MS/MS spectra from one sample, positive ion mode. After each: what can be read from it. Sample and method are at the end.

MsmsSpectrum(id="S1", precMz=391.2847, chargeState="1+", peaks=[(119.0850,0.053,"C9H11+"),(121.1013,0.049,"C9H13+"),(131.0864,0.046,"C10H11+"),(133.1004,0.054,"C10H13+"),(135.1159,0.045),(145.1014,0.334,"C11H13+"),(147.1171,0.077,"C11H15+"),(149.1327,0.102,"C11H17+"),(159.1172,0.070,"C12H15+"),(161.1321,0.066,"C12H17+"),(171.1167,0.041,"C13H15+"),(199.1492,0.121,"C15H19+ (loss of C9H20O4)"),(201.1647,0.066,"C15H21+ (loss of C9H18O4)"),(213.1636,0.082,"C16H21+ (loss of C8H18O4)"),(215.1787,0.140),(227.1802,0.061,"C17H23+ (loss of C7H16O4)"),(245.1541,0.058,"C16H21O2+ (loss of C8H18O2)"),(259.1693,0.048,"C17H23O2+ (loss of C7H16O2)"),(309.2588,0.901,"C23H33+ (loss of CH6O4)"),(310.2621,0.181),(319.2424,0.074,"C24H31+ (loss of H8O4)"),(337.2536,0.220,"C24H33O+ (loss of 3 H2O)"),(338.2572,0.062),(355.2635,1.000,"C24H35O2+ (loss of 2 H2O)"),(356.2668,0.177),(373.2744,0.979,"C24H37O3+ (loss of H2O)"),(374.2776,0.216),(391.2852,0.238,"C24H39O4+ (precursor)")])
Assignment: Neutral formula C24H38O4 ([M+H]+); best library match 12-Ketolithocholic acid, SMILES CC(CCC(=O)O)C1CCC2C3CCC4CC(O)CCC4(C)C3CC(=O)C12C. tR 5.0 min.

MsmsSpectrum(id="S2", precMz=391.2846, chargeState="1+", peaks=[(121.1030,0.047),(133.1024,0.073),(145.1012,0.298,"C11H13+"),(146.1076,0.044),(147.1168,0.101,"C11H15+"),(149.1328,0.108,"C11H17+"),(159.1181,0.089),(161.1342,0.065),(171.1185,0.052),(173.1333,0.057,"C13H17+"),(185.1324,0.067,"C14H17+"),(199.1494,0.149,"C15H19+ (loss of C9H20O4)"),(201.1647,0.111,"C15H21+ (loss of C9H18O4)"),(213.1656,0.110),(215.1814,0.121),(227.1773,0.057),(245.1543,0.099,"C16H21O2+ (loss of C8H18O2)"),(309.2582,0.861,"C23H33+ (loss of CH6O4)"),(310.2605,0.162),(319.2403,0.086),(327.2683,0.074,"C23H35O+ (loss of CH2O2 + H2O)"),(337.2534,0.271,"C24H33O+ (loss of 3 H2O)"),(338.2565,0.062),(355.2628,0.990,"C24H35O2+ (loss of 2 H2O)"),(356.2659,0.285),(373.2737,1.000,"C24H37O3+ (loss of H2O)"),(374.2762,0.169),(391.2841,0.234,"C24H39O4+ (precursor)")])
Assignment: [M+H]+ of 12-Ketolithocholic acid (C24H38O4); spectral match. CC(CCC(=O)O)C1CCC2C3CCC4CC(O)CCC4(C)C3CC(=O)C12C. tR 5.0 min.

MsmsSpectrum(id="S3", precMz=389.2692, chargeState="1+", peaks=[(145.1015,0.082,"C11H13+"),(147.1169,0.159,"C11H15+"),(159.1174,0.034),(161.1332,0.037),(165.1273,0.032),(197.1331,0.034),(199.1482,0.054,"C15H19+ (loss of C9H18O4)"),(211.1478,0.037),(213.1634,0.055,"C16H21+ (loss of C8H16O4)"),(307.2427,0.061,"C23H31+ (loss of CH6O4)"),(325.2529,0.445,"C23H33O+ (loss of CH2O2 + H2O)"),(326.2563,0.097),(335.2368,0.069,"C24H31O+ (loss of 3 H2O)"),(353.2479,0.190,"C24H33O2+ (loss of 2 H2O)"),(354.2510,0.047),(371.2586,1.000,"C24H35O3+ (loss of H2O)"),(372.2625,0.240),(389.2684,0.072,"C24H37O4+ (precursor)")])
Assignment: Composition C24H37O4+; not identified further. Likely class: Steroids and steroid derivatives. tR 5.1 min.

MsmsSpectrum(id="S4", precMz=371.2587, chargeState="1+", peaks=[(117.0340,0.080,"C8H5O+"),(119.0857,0.067,"C9H11+"),(145.0287,0.326,"C9H5O2+"),(145.1014,0.231,"C11H13+"),(147.1173,0.448,"C11H15+"),(149.0602,0.084,"C9H9O2+"),(151.0751,0.084,"C9H11O2+"),(161.0617,0.165),(161.1335,0.104,"C12H17+"),(175.0742,0.069),(177.0552,1.000,"C10H9O3+ (loss of C14H26)"),(178.0592,0.113),(197.1317,0.072),(199.1487,0.153,"C15H19+ (loss of C9H16O3)"),(211.1467,0.071),(213.1659,0.116),(219.0650,0.073),(245.0823,0.086),(253.0861,0.134),(285.1129,0.344),(286.1148,0.067),(307.2416,0.093,"C23H31+ (loss of CH2O2 + H2O)"),(325.2533,0.724,"C23H33O+ (loss of CH2O2)"),(326.2576,0.100),(335.2372,0.107,"C24H31O+ (loss of 2 H2O)"),(353.2477,0.248,"C24H33O2+ (loss of H2O)"),(369.1353,0.257),(371.2592,0.872,"C24H35O3+ (precursor)")])
Assignment: Composition C24H35O3+; not identified further. Likely class: Steroids and steroid derivatives. tR 5.1 min.

MsmsSpectrum(id="S5", precMz=389.2691, chargeState="1+", peaks=[(145.1018,0.071,"C11H13+"),(147.1172,0.151,"C11H15+"),(159.1174,0.034),(161.1320,0.033),(199.1478,0.054,"C15H19+ (loss of C9H18O4)"),(211.1486,0.037),(213.1642,0.053,"C16H21+ (loss of C8H16O4)"),(307.2419,0.058,"C23H31+ (loss of CH6O4)"),(325.2528,0.431,"C23H33O+ (loss of CH2O2 + H2O)"),(326.2555,0.096),(335.2366,0.070,"C24H31O+ (loss of 3 H2O)"),(353.2481,0.180,"C24H33O2+ (loss of 2 H2O)"),(354.2498,0.047),(371.2582,1.000,"C24H35O3+ (loss of H2O)"),(372.2616,0.223),(389.2684,0.069,"C24H37O4+ (precursor)")])
Assignment: Composition C24H37O4+; not identified further. tR 5.1 min.

MsmsSpectrum(id="S6", precMz=777.5300, chargeState="1+", peaks=[(147.1171,0.064,"C11H15+"),(199.1485,0.036),(213.1652,0.031),(307.2429,0.046,"C23H31+"),(325.2531,0.427,"C23H33O+"),(326.2559,0.088),(335.2378,0.062,"C24H31O+"),(353.2481,0.179,"C24H33O2+"),(354.2520,0.047),(371.2587,1.000,"C24H35O3+"),(372.2623,0.267),(373.2664,0.039),(389.2687,0.730,"C24H37O4+"),(390.2715,0.211),(391.2770,0.035)])
Assignment: Composition C48H73O8+; not identified further. Likely class: Steroids and steroid derivatives. tR 5.1 min.

MsmsSpectrum(id="S7", precMz=371.2587, chargeState="1+", peaks=[(119.0850,0.107,"C9H11+"),(133.1013,0.062,"C10H13+"),(137.0587,0.078),(145.0275,0.248),(145.1025,0.232),(146.0326,0.062),(147.1171,0.452,"C11H15+"),(149.0602,0.085,"C9H9O2+"),(161.0601,0.086,"C10H9O2+"),(161.1334,0.097,"C12H17+"),(177.0548,0.684,"C10H9O3+ (loss of C14H26)"),(178.0570,0.120),(183.1162,0.064,"C14H15+ (loss of C10H20O3)"),(199.1472,0.118),(213.1641,0.069,"C16H21+ (loss of C8H14O3)"),(243.1370,0.117),(245.0827,0.088),(253.0874,0.126),(254.0915,0.073),(285.1117,0.280),(307.2414,0.114,"C23H31+ (loss of CH2O2 + H2O)"),(325.2526,0.840,"C23H33O+ (loss of CH2O2)"),(326.2568,0.172),(335.2369,0.092,"C24H31O+ (loss of 2 H2O)"),(353.2487,0.289,"C24H33O2+ (loss of H2O)"),(354.2513,0.073),(369.1317,0.220),(371.2579,1.000,"C24H35O3+ (precursor)")])
Assignment: Composition C24H35O3+; not identified further. tR 5.1 min.

MsmsSpectrum(id="S8", precMz=777.5303, chargeState="1+", peaks=[(147.1185,0.092),(199.1489,0.039),(211.1483,0.037),(213.1641,0.048,"C16H21+"),(307.2433,0.047,"C23H31+"),(325.2531,0.490,"C23H33O+"),(326.2579,0.111),(335.2384,0.071,"C24H31O+"),(353.2484,0.184,"C24H33O2+"),(354.2504,0.040),(371.2590,1.000,"C24H35O3+"),(372.2610,0.226),(373.2637,0.031),(389.2697,0.824,"C24H37O4+"),(390.2741,0.229)])
Assignment: Composition C48H73O8+; not identified further. Likely class: Steroids and steroid derivatives. tR 5.1 min.

MsmsSpectrum(id="S9", precMz=473.3630, chargeState="1+", peaks=[(111.0791,0.164),(121.1010,0.123,"C9H13+"),(145.1011,0.160,"C11H13+"),(147.1171,0.139,"C11H15+"),(149.1337,0.127),(157.0984,0.122),(173.1351,0.159),(187.1488,0.156,"C14H19+"),(189.1645,0.125,"C14H21+"),(201.1633,0.356,"C15H21+"),(213.1640,0.177,"C16H21+"),(215.1842,0.111),(295.2470,0.141),(299.2575,0.192,"C18H35O3+ (loss of C12H14O)"),(313.2534,0.231,"C22H33O+ (loss of C8H16O3)"),(387.1549,0.122),(405.1655,0.325),(409.3486,0.151),(411.3655,0.120),(419.3287,0.190),(423.1800,0.296),(425.3375,0.164),(428.1718,0.223),(437.3420,1.000,"C30H45O2+ (loss of 2 H2O)"),(438.3452,0.348),(455.3541,0.785,"C30H47O3+ (loss of H2O)"),(456.3539,0.259),(473.3643,0.683,"C30H49O4+ (precursor)")])
Assignment: Composition C30H49O4+; not identified further. tR 5.2 min.
Ranked candidates for C30H48O4 [M+H]+: 24% Echinocystic acid, CC1(C)CCC2(C(=O)O)C(O)CC3(C)C(=CCC4C5(C)CCC(O)C(C)(C)C5CCC43C)C2C1; 11% Triptotriterpenic acid A, CC1(C(=O)O)CC(O)C2(C)CCC3(C)C(=CCC4C5(C)CCC(O)C(C)(C)C5CCC43C)C2C1; 65% none of these

MsmsSpectrum(id="S10", precMz=452.2776, chargeState="1+", peaks=[(107.0633,0.112),(109.1007,0.115,"C8H13+"),(133.0636,0.112),(171.1393,0.153),(178.9857,0.115),(189.1647,0.146,"C14H21+"),(191.0183,0.108),(192.1814,0.125),(197.1576,0.119),(198.0545,0.125),(227.9816,0.139),(229.0183,0.122),(250.9625,0.129),(280.2682,0.193),(282.2836,0.173),(311.2568,1.000),(353.0947,0.125),(371.1623,0.186),(385.0863,0.132),(393.2610,0.115),(405.1660,0.369),(422.1368,0.132),(423.1721,0.159),(428.1808,0.132),(429.7968,0.115),(434.2627,0.180),(437.1944,0.136),(452.2777,0.593,"C21H43NO7P+ (precursor)")])
Assignment: Level 3: LPE 16:1 | C21H42NO7P | [M+H]+. tR 5.4 min.

MsmsSpectrum(id="S11", precMz=417.2967, chargeState="1+", peaks=[(79.0554,0.034),(81.0705,0.045,"C6H9+"),(95.0854,0.039),(106.0507,0.259,"C3H8NO3+"),(107.0848,0.037),(109.1030,0.033),(117.0674,0.043),(125.1003,0.034),(133.0628,0.041),(145.0617,0.275,"C5H9N2O3+"),(149.1323,0.037),(163.0713,0.168,"C5H11N2O4+"),(165.0915,0.037),(177.1620,0.048),(199.1694,0.062,"C12H23O2+"),(237.2238,0.160),(266.2470,0.115),(267.2517,0.058),(284.2550,0.069),(294.2408,0.058),(297.2098,0.031),(312.2541,1.000,"C18H34NO3+ (loss of C3H7NO3)"),(313.2581,0.258),(357.2260,0.030),(381.2733,0.086),(382.2800,0.042),(399.2841,0.726),(400.2941,0.160)])
Assignment: Ion C21H41N2O6+, likely [M+H]+ of C21H40N2O6; structure open. tR 5.6 min.
Ranked candidates for C21H40N2O6 [M+H]+: 20% CCCCCCCCCCCCCC(O)CC(=O)NCC(=O)NC(CO)C(=O)O (in silico); 4% CC(C)CCCCCCCCCCC(O)CC(=O)NCC(=O)NC(CO)C(=O)O (in silico); 76% none of these

MsmsSpectrum(id="S12", precMz=439.2310, chargeState="1+", peaks=[(95.0862,0.026,"C7H11+"),(99.0798,0.011,"C6H11O+"),(109.1006,0.017,"C8H13+"),(121.1006,0.045,"C9H13+"),(131.0900,0.013),(135.1177,0.022,"C10H15+"),(136.1212,0.019),(149.1284,0.011),(174.1500,0.013),(177.1627,0.093),(178.1712,0.013),(226.0951,0.011),(234.1534,0.011),(259.1661,0.029),(264.9473,0.010),(274.2896,0.011),(279.1543,0.013),(318.2204,0.016),(319.1877,0.147,"C17H28NaO4+ (loss of C4H8O4)"),(320.1934,0.028),(377.2365,0.029),(379.2094,0.191,"C19H32NaO6+ (loss of C2H4O2)"),(380.2157,0.060),(381.2160,0.020),(382.2191,0.010),(433.1836,0.011),(437.2448,0.079),(439.2294,1.000,"C21H36NaO8+ (precursor)")])
Assignment: Ion C21H36NaO8+, likely [M+Na]+ of C21H36O8; structure open. Likely class: Carboxylic acids and derivatives. tR 5.6 min.

MsmsSpectrum(id="S13", precMz=434.2751, chargeState="1+", peaks=[(77.0361,0.077),(79.0548,0.096,"C6H7+"),(81.0699,0.086,"C6H9+"),(93.0692,0.176,"C7H9+"),(95.0709,0.105),(95.0860,0.223,"C7H11+"),(98.9830,0.058),(99.0808,0.096,"C6H11O+"),(107.0858,0.176,"C8H11+"),(109.1014,0.124,"C8H13+"),(121.1017,0.244,"C9H13+"),(133.0857,0.056,"C6H13O3+"),(135.1155,0.223),(149.1318,0.161,"C11H17+"),(177.1641,1.000,"C13H21+"),(217.1934,0.068),(237.1848,0.323,"C15H25O2+ (loss of C6H15NO6)"),(238.1865,0.075),(297.2041,0.733),(298.2129,0.099),(319.1909,0.099,"C19H27O4+ (loss of C2H13NO4)"),(321.1836,0.063),(325.1013,0.059),(355.2586,0.061),(357.2258,0.688),(358.2393,0.099),(359.2292,0.092),(377.2360,0.199)])
Assignment: Ion C21H40NO8+, likely [M+NH4]+ of C21H36O8; structure open. tR 5.6 min.
Ranked candidates for C21H36O8 [M+NH4]+: 7% [7-acetyloxy-4,4-bis(3-acetyloxypropyl)heptyl] acetate, CC(=O)OCCCC(CCCOC(C)=O)(CCCOC(C)=O)CCCOC(C)=O; 5% [(2S,3S,4R)-2,3,4-triacetyloxytridecyl] acetate, CCCCCCCCCC(OC(C)=O)C(OC(C)=O)C(COC(C)=O)OC(C)=O; 88% none of these

MsmsSpectrum(id="S14", precMz=439.2308, chargeState="1+", peaks=[(86.0591,0.010),(97.1000,0.011),(101.0568,0.010),(107.0838,0.014),(109.1034,0.017),(121.1027,0.038),(135.1203,0.014),(145.0970,0.008),(174.1373,0.009),(177.1631,0.075,"C13H21+"),(178.1649,0.008),(203.1832,0.008),(259.1712,0.043),(297.2264,0.009),(317.2087,0.016,"C18H30NaO3+ (loss of C3H6O5)"),(318.2060,0.009),(319.1884,0.065,"C17H28NaO4+ (loss of C4H8O4)"),(320.1898,0.008),(357.2214,0.010),(377.1942,0.011,"C19H30NaO6+ (loss of C2H6O2)"),(377.2287,0.023),(378.2213,0.008),(379.2083,0.180,"C19H32NaO6+ (loss of C2H4O2)"),(380.2175,0.030),(399.3245,0.015),(437.2136,0.015),(437.2537,0.073),(439.2304,1.000,"C21H36NaO8+ (precursor)")])
Assignment: Ion C21H36NaO8+, likely [M+Na]+ of C21H36O8; structure open. tR 5.7 min.

MsmsSpectrum(id="S15", precMz=454.2938, chargeState="1+", peaks=[(216.0624,0.036),(282.2803,0.102,"C18H36NO+ (loss of C3H9O6P)"),(313.2746,1.000,"C19H37O3+ (loss of C2H8NO4P)"),(314.2769,0.218),(393.2415,0.081,"C19H38O6P+ (loss of C2H7NO)"),(436.2852,0.189),(437.2839,0.053),(454.2937,0.485,"C21H45NO7P+ (precursor)")])
Assignment: Fragments are those of a lysophosphatidylethanolamine. Mass fits LPE 16:0, C21H44NO7P, as [M+H]+. tR 5.7 min.

MsmsSpectrum(id="S16", precMz=454.2934, chargeState="1+", peaks=[(216.0635,0.069,"C5H15NO6P+"),(282.2794,0.093,"C18H36NO+ (loss of C3H9O6P)"),(313.2739,1.000,"C19H37O3+ (loss of C2H8NO4P)"),(314.2777,0.205),(393.2405,0.091,"C19H38O6P+ (loss of C2H7NO)"),(436.2824,0.193,"C21H43NO6P+ (loss of H2O)"),(437.2859,0.036),(454.2932,0.522,"C21H45NO7P+ (precursor)")])
Assignment: Fragments are those of a lysophosphatidylethanolamine. Mass fits LPE 16:0, C21H44NO7P, as [M+H]+. tR 5.8 min.

MsmsSpectrum(id="S17", precMz=480.3084, chargeState="1+", peaks=[(81.0702,0.040),(135.1163,0.047,"C10H15+"),(165.0844,0.040),(198.0446,0.040),(216.0597,0.044),(265.2534,0.045,"C18H33O+"),(308.2974,0.111),(339.2903,1.000,"C21H39O3+ (loss of C2H8NO4P)"),(340.2953,0.239),(419.2562,0.068,"C21H40O6P+ (loss of C2H7NO)"),(462.2959,0.126),(463.2997,0.047),(480.3075,0.496,"C23H47NO7P+ (precursor)")])
Assignment: Level 3: LPE 18:1 | C23H46NO7P | [M+H]+. tR 5.9 min.

MsmsSpectrum(id="S18", precMz=480.3091, chargeState="1+", peaks=[(216.0663,0.055),(308.2965,0.122),(309.3003,0.030),(339.2899,1.000,"C21H39O3+ (loss of C2H8NO4P)"),(340.2939,0.242),(419.2542,0.064),(420.2623,0.034),(462.2991,0.219,"C23H45NO6P+ (loss of H2O)"),(463.3029,0.084),(480.3097,0.677,"C23H47NO7P+ (precursor)")])
Assignment: LPE 18:1, C23H46NO7P, [M+H]+; lysophosphatidylethanolamine by its class-specific fragments. tR 5.9 min.

MsmsSpectrum(id="S19", precMz=480.3089, chargeState="1+", peaks=[(155.0115,0.032),(198.0533,0.034),(216.0629,0.056,"C5H15NO6P+"),(308.2940,0.120),(339.2897,1.000,"C21H39O3+ (loss of C2H8NO4P)"),(340.2952,0.239),(341.2964,0.035),(419.2567,0.093,"C21H40O6P+ (loss of C2H7NO)"),(462.2990,0.282,"C23H45NO6P+ (loss of H2O)"),(463.3043,0.059),(480.3082,0.741,"C23H47NO7P+ (precursor)")])
Assignment: LPE 18:1, C23H46NO7P, [M+H]+; lysophosphatidylethanolamine by its class-specific fragments. tR 5.9 min.

MsmsSpectrum(id="S20", precMz=522.3558, chargeState="1+", peaks=[(85.0565,0.068),(104.1088,0.207),(109.1028,0.087),(119.0840,0.099),(123.1161,0.071,"C9H15+"),(124.0851,0.060),(125.0023,0.123),(133.0894,0.064),(147.1161,0.154,"C11H15+"),(161.1316,0.068),(184.0737,0.689,"C5H15NO4P+"),(185.0735,0.093),(203.1796,0.543,"C15H23+"),(204.1826,0.053),(232.1444,0.064),(258.1081,0.075),(282.1792,0.053),(311.2118,0.067),(323.2251,0.067),(339.2845,0.071),(345.2007,0.068),(403.2469,0.170),(405.2237,0.115),(406.2267,0.055),(443.2659,0.168),(463.2646,0.080),(465.2818,0.056),(522.3549,1.000,"C26H53NO7P+ (precursor)")])
Assignment: Composition C26H53NO7P+; not identified further. Likely class: Glycerophospholipids. tR 6.0 min.

MsmsSpectrum(id="S21", precMz=522.3558, chargeState="1+", peaks=[(89.0618,0.070),(95.0871,0.085),(104.1086,0.274),(105.0700,0.085,"C8H9+"),(114.0929,0.088),(119.0840,0.117),(121.0984,0.085),(132.0948,0.077),(133.0852,0.115),(133.1011,0.178,"C10H13+"),(147.1180,0.328,"C11H15+"),(161.1312,0.111),(184.0737,0.582,"C5H15NO4P+"),(185.0789,0.143),(203.1794,1.000,"C15H23+"),(204.1835,0.070),(327.2910,0.072,"C20H39O3+ (loss of C6H14NO4P)"),(343.2227,0.085),(345.2058,0.110),(403.2501,0.096),(405.2248,0.183),(406.2271,0.127),(443.2668,0.293),(444.2762,0.085),(463.2675,0.111),(465.2444,0.476),(466.2571,0.105),(522.3544,0.743,"C26H53NO7P+ (precursor)")])
Assignment: Lipid: LPC 18:1 (C26H52NO7P, [M+H]+). tR 6.0 min.

MsmsSpectrum(id="S22", precMz=468.3097, chargeState="1+", peaks=[(81.0704,0.034),(109.1009,0.032),(121.1029,0.031),(125.1378,0.030),(133.0871,0.041,"C6H13O3+"),(153.1312,0.041),(155.0107,0.041,"C3H8O5P+"),(159.1232,0.037),(198.0510,0.035),(199.1700,0.034),(216.0620,0.032),(227.1799,0.037),(296.2925,0.110),(327.2901,1.000,"C20H39O3+ (loss of C2H8NO4P)"),(328.2935,0.176),(346.2598,0.041),(347.2207,0.118),(348.2308,0.030),(353.1562,0.080),(407.2398,0.085),(433.1870,0.032),(450.3007,0.129),(465.2753,0.058),(466.2546,0.032),(466.2919,0.056),(468.3116,0.451,"C22H47NO7P+ (precursor)")])
Assignment: LPE 17:0, C22H46NO7P, [M+H]+; lysophosphatidylethanolamine by its class-specific fragments. Branching and the place of the chain on the backbone are not determined. tR 6.0 min.

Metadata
Sample origin: Homo sapiens
Acquired on: maXis impact HD
Material: stool (fecal swab)
Method: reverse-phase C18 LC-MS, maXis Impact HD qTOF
Extract: 90% ethanol-water
Title: American Gut Phase 1 - Metabolomics
